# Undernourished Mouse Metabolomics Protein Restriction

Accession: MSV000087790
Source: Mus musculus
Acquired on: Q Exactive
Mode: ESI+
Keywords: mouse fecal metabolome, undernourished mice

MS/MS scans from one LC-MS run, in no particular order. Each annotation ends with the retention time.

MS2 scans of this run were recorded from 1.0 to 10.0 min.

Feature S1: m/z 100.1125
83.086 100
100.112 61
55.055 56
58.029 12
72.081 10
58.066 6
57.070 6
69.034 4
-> The ion is C6H14N+. RT = 9.52 min.
Assigned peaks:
  100.112: precursor
  83.086: C6H11+
  72.081: C4H10N+
  58.066: C3H8N+
  57.070: C4H9+
  55.055: C4H7+

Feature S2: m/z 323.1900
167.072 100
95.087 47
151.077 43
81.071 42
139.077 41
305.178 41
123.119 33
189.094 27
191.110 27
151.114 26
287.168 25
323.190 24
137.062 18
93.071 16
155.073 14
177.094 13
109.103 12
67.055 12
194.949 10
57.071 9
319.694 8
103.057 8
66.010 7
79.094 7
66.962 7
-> The ion is C18H27O5+. RT = 6.46 min.
Assigned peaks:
  305.178: C18H25O4+
  167.072: C9H11O3+
  151.077: C9H11O2+
  139.077: C8H11O2+
  137.062: C8H9O2+
  123.119: C9H15+
  109.103: C8H13+
  95.087: C7H11+
  93.071: C7H9+
  81.071: C6H9+
  67.055: C5H7+
  57.071: C4H9+

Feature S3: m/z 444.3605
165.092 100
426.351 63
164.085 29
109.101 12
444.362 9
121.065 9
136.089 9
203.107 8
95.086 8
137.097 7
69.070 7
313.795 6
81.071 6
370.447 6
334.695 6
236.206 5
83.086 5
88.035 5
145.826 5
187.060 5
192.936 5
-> Formula C27H45N3O2 ([M+H]+), rings plus double bonds: 7. No structure assigned. RT = 9.33 min.
Assigned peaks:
  444.362: precursor
  426.351: C27H44N3O+
  203.107: C13H15O2+
  165.092: C10H13O2+
  137.097: C9H13O+
  121.065: C8H9O+
  109.101: C8H13+
  95.086: C7H11+
  83.086: C6H11+
  81.071: C6H9+
  69.070: C5H9+

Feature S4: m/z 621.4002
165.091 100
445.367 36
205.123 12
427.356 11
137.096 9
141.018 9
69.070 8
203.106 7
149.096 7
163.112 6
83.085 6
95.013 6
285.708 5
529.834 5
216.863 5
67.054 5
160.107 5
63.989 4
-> The ion is C35H57O9+. RT = 8.61 min.
Assigned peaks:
  445.367: C29H49O3+
  427.356: C29H47O2+
  205.123: C13H17O2+
  203.106: C13H15O2+
  165.091: C10H13O2+
  163.112: C11H15O+
  149.096: C10H13O+
  141.018: C6H5O4+
  137.096: C9H13O+
  95.013: C5H3O2+
  83.085: C6H11+
  69.070: C5H9+
  67.054: C5H7+

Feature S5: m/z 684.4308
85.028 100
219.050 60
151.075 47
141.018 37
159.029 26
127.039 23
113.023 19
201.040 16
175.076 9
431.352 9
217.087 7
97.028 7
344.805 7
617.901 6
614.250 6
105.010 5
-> Ion C36H62NO11+, likely [M+NH4]+ of C36H58O11; structure open. RT = 8.01 min.
Assigned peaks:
  431.352: C28H47O3+
  219.050: C8H11O7+
  217.087: C13H13O3+
  201.040: C8H9O6+
  175.076: C11H11O2+
  159.029: C6H7O5+
  151.075: C9H11O2+
  141.018: C6H5O4+
  127.039: C6H7O3+
  113.023: C5H5O3+
  97.028: C5H5O2+
  85.028: C4H5O2+

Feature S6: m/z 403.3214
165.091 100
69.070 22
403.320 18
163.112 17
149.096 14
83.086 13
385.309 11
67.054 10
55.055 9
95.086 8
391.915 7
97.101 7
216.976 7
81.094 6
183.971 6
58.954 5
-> The ion is C26H43O3+. RT = 8.86 min.
Assigned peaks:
  403.320: precursor
  385.309: C26H41O2+
  165.091: C10H13O2+
  163.112: C11H15O+
  149.096: C10H13O+
  97.101: C7H13+
  95.086: C7H11+
  83.086: C6H11+
  69.070: C5H9+
  67.054: C5H7+
  55.055: C4H7+

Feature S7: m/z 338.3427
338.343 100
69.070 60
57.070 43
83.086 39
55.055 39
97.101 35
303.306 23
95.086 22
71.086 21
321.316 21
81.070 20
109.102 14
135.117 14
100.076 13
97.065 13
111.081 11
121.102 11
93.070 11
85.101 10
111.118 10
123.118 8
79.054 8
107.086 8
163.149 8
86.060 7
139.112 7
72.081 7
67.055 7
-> [M+H]+ of FA 22:1 amide, C22H43NO. RT = 9.78 min.
Assigned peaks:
  338.343: precursor
  321.316: C22H41O+
  303.306: C22H39+
  163.149: C12H19+
  139.112: C9H15O+
  135.117: C10H15+
  123.118: C9H15+
  121.102: C9H13+
  111.118: C8H15+
  111.081: C7H11O+
  109.102: C8H13+
  107.086: C8H11+
  100.076: C5H10NO+
  97.101: C7H13+
  97.065: C6H9O+
  95.086: C7H11+
  93.070: C7H9+
  86.060: C4H8NO+
  85.101: C6H13+
  83.086: C6H11+
  81.070: C6H9+
  79.054: C6H7+
  72.081: C4H10N+
  71.086: C5H11+
  69.070: C5H9+
  67.055: C5H7+
  57.070: C4H9+
  55.055: C4H7+
